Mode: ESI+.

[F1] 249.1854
mass=249.185;height=100 C16H25O2+ precursor / mass=147.116;height=63 C11H15+ / mass=105.069;height=50 C8H9+ / mass=119.086;height=33 C9H11+ / mass=213.163;height=31 C16H21+ / mass=133.102;height=31 C10H13+ / mass=135.117;height=27 C10H15+ / mass=175.111;height=25 C12H15O+ / mass=189.163;height=23 C14H21+ / mass=231.174;height=22 C16H23O+ / mass=129.069;height=22 C10H9+ / mass=171.117;height=21 C13H15+ / mass=131.084;height=19 C10H11+ / mass=107.086;height=17 C8H11+
Best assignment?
Composition C16H25O2+; not identified further. RT 4.1 min.

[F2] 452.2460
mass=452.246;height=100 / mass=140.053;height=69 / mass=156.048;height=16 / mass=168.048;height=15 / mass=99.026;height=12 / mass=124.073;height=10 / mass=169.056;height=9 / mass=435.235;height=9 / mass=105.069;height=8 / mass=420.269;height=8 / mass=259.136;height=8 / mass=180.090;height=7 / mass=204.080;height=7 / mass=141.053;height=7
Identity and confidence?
Unassigned. RT 3.3 min.

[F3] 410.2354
mass=410.235;height=100 C22H36NO4S+ precursor / mass=392.225;height=93 C22H34NO3S+ / mass=374.213;height=59 C22H32NO2S+ / mass=408.218;height=28 / mass=178.068;height=25 C10H12NS+ / mass=117.068;height=22 / mass=393.228;height=19 / mass=342.187;height=17 C21H28NOS+ / mass=390.206;height=16 / mass=99.025;height=16 C5H7S+ / mass=376.220;height=14 / mass=166.068;height=13 C9H12NS+ / mass=375.216;height=12 / mass=394.229;height=11
Identity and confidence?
C22H36NO4S+; most likely C22H35NO4S as [M+H]+. No structure assigned. RT 2.9 min.

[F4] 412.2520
mass=394.242;height=100 C22H36NO3S+ / mass=412.252;height=58 C22H38NO4S+ precursor / mass=376.231;height=57 C22H34NO2S+ / mass=395.244;height=42 / mass=377.233;height=15 / mass=344.207;height=12 / mass=410.236;height=11 / mass=152.052;height=9 C8H10NS+ / mass=396.245;height=8 / mass=378.229;height=8 / mass=105.070;height=7 C8H9+ / mass=392.227;height=6 / mass=119.085;height=6 C9H11+ / mass=194.100;height=6 C11H16NS+
What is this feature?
Composition C22H38NO4S+; not identified further. RT 2.8 min.

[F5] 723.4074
mass=373.200;height=100 / mass=244.108;height=26 / mass=374.203;height=21 / mass=203.068;height=7 C10H12NaO3+ / mass=200.080;height=6 / mass=245.111;height=5 / mass=201.087;height=4 C11H14NaO2+ / mass=276.096;height=4 / mass=261.111;height=4 / mass=187.073;height=3 / mass=188.080;height=3
Identity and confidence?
Composition C40H60NaO10+; not identified further. RT 3.9 min.

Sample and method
Source: Cyanobacteria
MS platform: maXis
Project: Cyanobacteria Plate 32 33 34
Keywords: cyanobacterial extracts
Accession: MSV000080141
